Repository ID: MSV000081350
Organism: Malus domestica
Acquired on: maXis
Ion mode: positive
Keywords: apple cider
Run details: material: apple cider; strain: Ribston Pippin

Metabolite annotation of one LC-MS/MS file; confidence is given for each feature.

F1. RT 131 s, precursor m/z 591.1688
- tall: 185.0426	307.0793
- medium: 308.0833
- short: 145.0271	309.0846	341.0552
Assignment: Ion formula C26H32NaO14+; adduct and structure open. Confidence 0.96.
Annotated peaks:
185.0426 = C6H10NaO5+
307.0793 = C13H16NaO7+

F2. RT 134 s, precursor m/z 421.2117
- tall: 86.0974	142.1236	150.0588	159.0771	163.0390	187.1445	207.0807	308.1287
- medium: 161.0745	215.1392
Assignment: Likely formula C17H32N4O6S ([M+H]+, ion C17H33N4O6S+). Confidence 0.99.
Annotated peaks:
86.0974 = C5H12N+
142.1236 = C8H16NO+
150.0588 = C5H12NO2S+
159.0771 = C6H11N2O3+
161.0745 = C6H13N2OS+
163.0390 = C9H7O3+
187.1445 = C9H19N2O2+
215.1392 = C10H19N2O3+
308.1287 = C11H22N3O5S+
Structure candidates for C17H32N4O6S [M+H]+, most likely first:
6% CSCCC(NC(=O)CNC(=O)C(NC(=O)C(N)CC(C)C)C(C)O)C(=O)O (in silico)
4% CCC(C)C(N)C(=O)NC(C(=O)NCC(=O)NC(CCSC)C(=O)O)C(C)O (in silico)
90% something else

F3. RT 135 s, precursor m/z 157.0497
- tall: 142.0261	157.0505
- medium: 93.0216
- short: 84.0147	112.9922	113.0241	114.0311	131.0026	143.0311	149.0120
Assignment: Likely formula C7H8O4 ([M+H]+, ion C7H9O4+). Confidence 0.98.
Annotated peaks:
113.0241 = C5H5O3+ loss of C2H4O
142.0261 = C6H6O4+•
157.0505 = C7H9O4+ precursor
Structure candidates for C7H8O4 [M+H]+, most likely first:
17% 2,3-dimethoxypyran-4-one, COc1occc(=O)c1OC
4% 5-hydroxy-3-methoxy-2-methylpyran-4-one, COc1c(C)occ(O)c1=O (in silico)
79% something else

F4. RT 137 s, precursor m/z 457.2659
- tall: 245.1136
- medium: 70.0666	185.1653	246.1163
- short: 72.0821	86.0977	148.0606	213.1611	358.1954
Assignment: Ion formula C21H37N4O7+; adduct and structure open. Class: Polypeptides. Confidence 1.00.
Annotated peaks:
86.0977 = C5H12N+
185.1653 = C10H21N2O+
245.1136 = C10H17N2O5+

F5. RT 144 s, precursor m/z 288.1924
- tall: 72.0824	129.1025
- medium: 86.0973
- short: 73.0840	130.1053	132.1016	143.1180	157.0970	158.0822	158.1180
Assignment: Likely formula C13H25N3O4 ([M+H]+, ion C13H26N3O4+). Confidence 0.98.
Annotated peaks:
86.0973 = C5H12N+
129.1025 = C6H13N2O+
132.1016 = C6H14NO2+
143.1180 = C7H15N2O+
158.0822 = C7H12NO3+
Structure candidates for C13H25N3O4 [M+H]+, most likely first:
32% Gly-Val-Leu, CC(C)CC(NC(=O)C(NC(=O)CN)C(C)C)C(=O)O
7% Gly-Val-Ile, CCC(C)C(NC(=O)C(NC(=O)CN)C(C)C)C(=O)O
61% something else

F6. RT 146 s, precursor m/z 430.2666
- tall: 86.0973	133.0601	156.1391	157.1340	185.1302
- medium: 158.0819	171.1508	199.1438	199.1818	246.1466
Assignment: Likely formula C19H35N5O6 ([M+H]+, ion C19H36N5O6+). Confidence 0.93.
Annotated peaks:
86.0973 = C5H12N+
156.1391 = C9H18NO+
157.1340 = C8H17N2O+
158.0819 = C7H12NO3+
199.1818 = C11H23N2O+
246.1466 = C10H20N3O4+

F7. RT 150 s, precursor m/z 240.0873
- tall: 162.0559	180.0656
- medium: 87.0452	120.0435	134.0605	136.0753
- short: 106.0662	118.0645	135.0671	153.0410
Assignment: Likely formula C11H13NO5 ([M+H]+, ion C11H14NO5+). Confidence 0.98.
Annotated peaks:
87.0452 = C4H7O2+
106.0662 = C7H8N+
134.0605 = C8H8NO+
136.0753 = C8H10NO+
162.0559 = C9H8NO2+ loss of C2H6O3
180.0656 = C9H10NO3+ loss of C2H4O2

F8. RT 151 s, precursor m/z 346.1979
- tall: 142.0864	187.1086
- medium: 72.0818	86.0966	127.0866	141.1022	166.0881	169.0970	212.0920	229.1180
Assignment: Likely formula C15H27N3O6 ([M+H]+, ion C15H28N3O6+). Confidence 0.96.
Annotated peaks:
72.0818 = C4H10N+
86.0966 = C5H12N+
127.0866 = C6H11N2O+
141.1022 = C7H13N2O+
142.0864 = C7H12NO2+
169.0970 = C8H13N2O2+
187.1086 = C8H15N2O3+
212.0920 = C10H14NO4+

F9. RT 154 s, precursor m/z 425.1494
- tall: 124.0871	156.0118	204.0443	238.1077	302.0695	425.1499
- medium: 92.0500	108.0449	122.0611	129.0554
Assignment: Likely formula C18H24N4O6S ([M+H]+, ion C18H25N4O6S+). Confidence 0.93.
Annotated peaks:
92.0500 = C6H6N+
108.0449 = C6H6NO+
122.0611 = C7H8NO+
124.0871 = C6H10N3+
129.0554 = C6H9O3+
156.0118 = C6H6NO2S+
238.1077 = C12H16NO4+
302.0695 = C12H16NO6S+
425.1499 = C18H25N4O6S+ precursor
Structure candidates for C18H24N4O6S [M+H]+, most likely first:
22% Cc1cc(C)nc(NS(=O)(=O)c2ccc(NC3OC(C)C(O)C(O)C3O)cc2)n1 (in silico)
78% something else

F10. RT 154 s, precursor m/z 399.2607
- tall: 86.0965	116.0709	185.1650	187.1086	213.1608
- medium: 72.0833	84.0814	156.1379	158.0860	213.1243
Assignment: Likely formula C19H34N4O5 ([M+H]+, ion C19H35N4O5+). Class: Polypeptides. Confidence 0.97.
Annotated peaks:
84.0814 = C5H10N+
86.0965 = C5H12N+
116.0709 = C5H10NO2+
185.1650 = C10H21N2O+
187.1086 = C8H15N2O3+
213.1243 = C10H17N2O3+
213.1608 = C11H21N2O2+

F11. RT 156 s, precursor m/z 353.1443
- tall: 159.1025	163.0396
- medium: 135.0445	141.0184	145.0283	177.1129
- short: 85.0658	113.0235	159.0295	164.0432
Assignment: Likely formula C14H24O10 ([M+H]+, ion C14H25O10+). Confidence 0.98.
Annotated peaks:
85.0658 = C5H9O+
113.0235 = C5H5O3+
135.0445 = C8H7O2+
141.0184 = C6H5O4+
145.0283 = C9H5O2+
159.0295 = C6H7O5+
159.1025 = C8H15O3+
163.0396 = C9H7O3+
177.1129 = C8H17O4+

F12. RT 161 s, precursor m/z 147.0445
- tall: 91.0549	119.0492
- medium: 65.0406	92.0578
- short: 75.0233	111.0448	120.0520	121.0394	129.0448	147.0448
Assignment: Ion formula C9H7O2+; adduct and structure open. Confidence 1.00.
Annotated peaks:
91.0549 = C7H7+ loss of C2O2
119.0492 = C8H7O+ loss of CO
147.0448 = C9H7O2+ precursor

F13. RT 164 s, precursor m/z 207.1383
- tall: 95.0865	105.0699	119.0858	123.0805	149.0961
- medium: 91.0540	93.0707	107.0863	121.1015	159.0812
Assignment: Ion formula C13H19O2+; adduct and structure open. Confidence 1.00.
Annotated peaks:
91.0540 = C7H7+
93.0707 = C7H9+
95.0865 = C7H11+
105.0699 = C8H9+
107.0863 = C8H11+
119.0858 = C9H11+ loss of C4H8O2
121.1015 = C9H13+ loss of C4H6O2
123.0805 = C8H11O+ loss of C5H8O
149.0961 = C10H13O+ loss of C3H6O
159.0812 = C11H11O+ loss of C2H8O

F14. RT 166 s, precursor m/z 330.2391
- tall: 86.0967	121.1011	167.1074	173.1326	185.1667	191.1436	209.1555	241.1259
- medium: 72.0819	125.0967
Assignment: Likely formula C16H31N3O4 ([M+H]+, ion C16H32N3O4+). Confidence 0.99.
Annotated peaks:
72.0819 = C4H10N+
86.0967 = C5H12N+
121.1011 = C9H13+
125.0967 = C8H13O+
167.1074 = C10H15O2+
173.1326 = C13H17+
191.1436 = C13H19O+
Structure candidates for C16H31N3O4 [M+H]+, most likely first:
11% Leu-Val-Val, CC(C)CC(N)C(=O)NC(C(=O)NC(C(=O)O)C(C)C)C(C)C
89% something else

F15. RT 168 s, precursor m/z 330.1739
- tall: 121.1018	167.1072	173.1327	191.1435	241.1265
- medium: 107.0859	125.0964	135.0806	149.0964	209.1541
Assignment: Ion formula C16H28NO4S+; adduct and structure open. Confidence 1.00.
Annotated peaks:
107.0859 = C8H11+
121.1018 = C9H13+
125.0964 = C8H13O+
135.0806 = C9H11O+
149.0964 = C10H13O+
167.1072 = C10H15O2+
173.1327 = C13H17+
191.1435 = C13H19O+
209.1541 = C13H21O2+
241.1265 = C13H21O2S+ loss of C3H7NO2

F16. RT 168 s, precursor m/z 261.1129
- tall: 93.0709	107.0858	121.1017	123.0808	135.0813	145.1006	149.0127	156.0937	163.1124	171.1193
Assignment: Ion formula C15H17O4+; adduct and structure open. Confidence 0.99.
Annotated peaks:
93.0709 = C7H9+
107.0858 = C8H11+
121.1017 = C9H13+
123.0808 = C8H11O+
135.0813 = C9H11O+
156.0937 = C12H12+•
163.1124 = C11H15O+ loss of C4H2O3

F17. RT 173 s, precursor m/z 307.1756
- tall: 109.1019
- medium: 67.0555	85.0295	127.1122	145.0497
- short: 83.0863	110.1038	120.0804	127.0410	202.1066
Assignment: Ion formula C14H27O7+; adduct and structure open. Confidence 0.98.
Annotated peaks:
83.0863 = C6H11+
85.0295 = C4H5O2+
109.1019 = C8H13+
127.1122 = C8H15O+
145.0497 = C6H9O4+

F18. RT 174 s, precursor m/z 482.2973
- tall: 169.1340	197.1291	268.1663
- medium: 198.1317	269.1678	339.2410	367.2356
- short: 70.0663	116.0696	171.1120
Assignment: Likely formula C23H39N5O6 ([M+H]+, ion C23H40N5O6+). Confidence 0.96.
Annotated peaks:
70.0663 = C4H8N+
169.1340 = C9H17N2O+
197.1291 = C10H17N2O2+
268.1663 = C13H22N3O3+
339.2410 = C17H31N4O3+
367.2356 = C18H31N4O4+
Structure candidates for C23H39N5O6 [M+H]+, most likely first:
11% CC(NC(=O)C1CCCN1C(=O)C(N)C(C)C)C(=O)NC(C(=O)N1CCCC1C(=O)O)C(C)C (in silico)
89% something else

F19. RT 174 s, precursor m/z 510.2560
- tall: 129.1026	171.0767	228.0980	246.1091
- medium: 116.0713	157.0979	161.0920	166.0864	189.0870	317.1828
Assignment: Likely formula C23H35N5O8 ([M+H]+, ion C23H36N5O8+). Confidence 0.94.
Annotated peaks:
116.0713 = C5H10NO2+
129.1026 = C6H13N2O+
157.0979 = C7H13N2O2+
161.0920 = C6H13N2O3+
166.0864 = C9H12NO2+
171.0767 = C7H11N2O3+
189.0870 = C7H13N2O4+
228.0980 = C9H14N3O4+
246.1091 = C9H16N3O5+
317.1828 = C13H25N4O5+
Structure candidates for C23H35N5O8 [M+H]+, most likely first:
15% CC(C)C(NC(=O)CNC(=O)C(NC(=O)C(N)CO)C(C)O)C(=O)NC(Cc1ccccc1)C(=O)O (in silico)
85% something else

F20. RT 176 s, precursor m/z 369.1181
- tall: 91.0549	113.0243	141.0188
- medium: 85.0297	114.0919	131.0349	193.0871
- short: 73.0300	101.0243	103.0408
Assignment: Ion formula C17H21O9+; adduct and structure open. Class: Organooxygen compounds. Confidence 0.98.
Annotated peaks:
85.0297 = C4H5O2+
91.0549 = C7H7+
101.0243 = C4H5O3+
113.0243 = C5H5O3+
131.0349 = C5H7O4+
141.0188 = C6H5O4+
193.0871 = C11H13O3+

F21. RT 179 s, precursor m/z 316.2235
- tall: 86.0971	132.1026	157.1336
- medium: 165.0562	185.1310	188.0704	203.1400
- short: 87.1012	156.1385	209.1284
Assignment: Likely formula C15H29N3O4 ([M+H]+, ion C15H30N3O4+). Confidence 0.94.
Annotated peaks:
86.0971 = C5H12N+
132.1026 = C6H14NO2+
156.1385 = C9H18NO+
157.1336 = C8H17N2O+
203.1400 = C9H19N2O3+
Structure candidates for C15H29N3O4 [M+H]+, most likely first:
13% Leu-Ala-Leu, CC(C)CC(N)C(=O)NC(C)C(=O)NC(CC(C)C)C(=O)O
87% something else

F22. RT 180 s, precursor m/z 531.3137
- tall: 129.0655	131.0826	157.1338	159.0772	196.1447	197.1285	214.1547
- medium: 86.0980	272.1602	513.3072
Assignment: Likely formula C23H42N6O8 ([M+H]+, ion C23H43N6O8+). Confidence 0.93.
Annotated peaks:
129.0655 = C5H9N2O2+
131.0826 = C5H11N2O2+
157.1338 = C8H17N2O+
159.0772 = C6H11N2O3+
196.1447 = C10H18N3O+
197.1285 = C10H17N2O2+
272.1602 = C10H20N6O3+•

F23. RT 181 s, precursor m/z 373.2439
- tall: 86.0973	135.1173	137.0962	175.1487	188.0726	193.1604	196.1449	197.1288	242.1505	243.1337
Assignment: Likely formula C17H32N4O5 ([M+H]+, ion C17H33N4O5+). Confidence 0.91.
Annotated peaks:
86.0973 = C5H12N+
135.1173 = C10H15+
137.0962 = C9H13O+
175.1487 = C13H19+
196.1449 = C10H18N3O+
197.1288 = C10H17N2O2+
242.1505 = C11H20N3O3+

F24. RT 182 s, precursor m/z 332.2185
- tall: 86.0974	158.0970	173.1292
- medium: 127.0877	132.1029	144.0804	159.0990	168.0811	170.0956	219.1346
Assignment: Ion formula C15H30N3O5+; adduct and structure open. Confidence 0.99.
Annotated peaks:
86.0974 = C5H12N+
127.0877 = C6H11N2O+
132.1029 = C6H14NO2+
144.0804 = C10H10N+
158.0970 = C11H12N+
168.0811 = C12H10N+
173.1292 = C8H17N2O2+
219.1346 = C9H19N2O4+

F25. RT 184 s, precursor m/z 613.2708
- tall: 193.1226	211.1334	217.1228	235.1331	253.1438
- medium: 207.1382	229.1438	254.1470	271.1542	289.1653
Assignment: Ion formula C26H45O16+; adduct and structure open. Class: Fatty Acyls. Confidence 0.97.
Annotated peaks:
193.1226 = C12H17O2+
207.1382 = C13H19O2+
211.1334 = C12H19O3+
217.1228 = C14H17O2+
229.1438 = C12H21O4+
235.1331 = C14H19O3+
253.1438 = C14H21O4+
271.1542 = C14H23O5+
289.1653 = C14H25O6+

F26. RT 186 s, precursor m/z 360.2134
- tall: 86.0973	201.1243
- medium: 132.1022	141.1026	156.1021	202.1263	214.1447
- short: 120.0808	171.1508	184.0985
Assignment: Likely formula C16H29N3O6 ([M+H]+, ion C16H30N3O6+). Confidence 0.94.
Annotated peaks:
86.0973 = C5H12N+
120.0808 = C8H10N+
132.1022 = C6H14NO2+
141.1026 = C7H13N2O+
156.1021 = C8H14NO2+
201.1243 = C9H17N2O3+
214.1447 = C11H20NO3+

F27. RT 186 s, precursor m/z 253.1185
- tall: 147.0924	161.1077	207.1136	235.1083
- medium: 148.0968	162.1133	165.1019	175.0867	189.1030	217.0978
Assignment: Likely formula C12H16N2O4 ([M+H]+, ion C12H17N2O4+). Confidence 1.00.
Annotated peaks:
147.0924 = C9H11N2+
161.1077 = C10H13N2+ loss of C2H4O4
165.1019 = C9H13N2O+ loss of C3H4O3
175.0867 = C10H11N2O+ loss of C2H6O3
189.1030 = C11H13N2O+ loss of CH2O2 + H2O
207.1136 = C11H15N2O2+ loss of CH2O2
217.0978 = C12H13N2O2+ loss of 2 H2O
235.1083 = C12H15N2O3+ loss of H2O
Structure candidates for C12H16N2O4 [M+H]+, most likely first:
43% 3-ethyl-2,5-pyrazinedipropanoic acid, CCc1nc(CCC(=O)O)cnc1CCC(=O)O
11% Cc1nc(CCC(=O)O)c(C)nc1CCC(=O)O
3% O=C(O)CCCc1cnc(CCCC(=O)O)cn1 (in silico)
43% something else

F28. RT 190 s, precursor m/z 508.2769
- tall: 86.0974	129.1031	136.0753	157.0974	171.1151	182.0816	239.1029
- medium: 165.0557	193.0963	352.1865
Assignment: Likely formula C24H37N5O7 ([M+H]+, ion C24H38N5O7+). Confidence 0.96.
Annotated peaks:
86.0974 = C5H12N+
129.1031 = C6H13N2O+
136.0753 = C8H10NO+
157.0974 = C7H13N2O2+
165.0557 = C9H9O3+
182.0816 = C9H12NO3+
193.0963 = C8H11N5O+•
239.1029 = C11H15N2O4+

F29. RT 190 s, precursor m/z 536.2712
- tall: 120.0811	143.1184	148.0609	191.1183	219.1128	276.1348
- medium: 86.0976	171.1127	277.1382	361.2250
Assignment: Likely formula C25H37N5O8 ([M+H]+, ion C25H38N5O8+). Confidence 1.00.
Annotated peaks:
86.0976 = C5H12N+
120.0811 = C8H10N+
143.1184 = C7H15N2O+
148.0609 = C5H10NO4+
171.1127 = C8H15N2O2+
191.1183 = C11H15N2O+
219.1128 = C12H15N2O2+
276.1348 = C14H18N3O3+
361.2250 = C19H29N4O3+
Structure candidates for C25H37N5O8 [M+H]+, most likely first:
6% CC(C)CC(NC(=O)CNC(=O)C(Cc1ccccc1)NC(=O)C(C)N)C(=O)NC(CCC(=O)O)C(=O)O (in silico)
5% CCC(C)C(NC(=O)CNC(=O)C(Cc1ccccc1)NC(=O)C(C)N)C(=O)NC(CCC(=O)O)C(=O)O (in silico)
89% something else

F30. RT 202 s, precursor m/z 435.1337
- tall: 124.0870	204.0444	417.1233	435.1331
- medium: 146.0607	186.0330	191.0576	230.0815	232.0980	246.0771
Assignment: Likely formula C19H22N4O6S ([M+H]+, ion C19H23N4O6S+). Class: Benzene and substituted derivatives. Confidence 0.94.
Annotated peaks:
124.0870 = C6H10N3+
146.0607 = C9H8NO+
186.0330 = C6H8N3O2S+
191.0576 = C8H7N4O2+
232.0980 = C13H14NO3+
417.1233 = C19H21N4O5S+ loss of H2O
435.1331 = C19H23N4O6S+ precursor
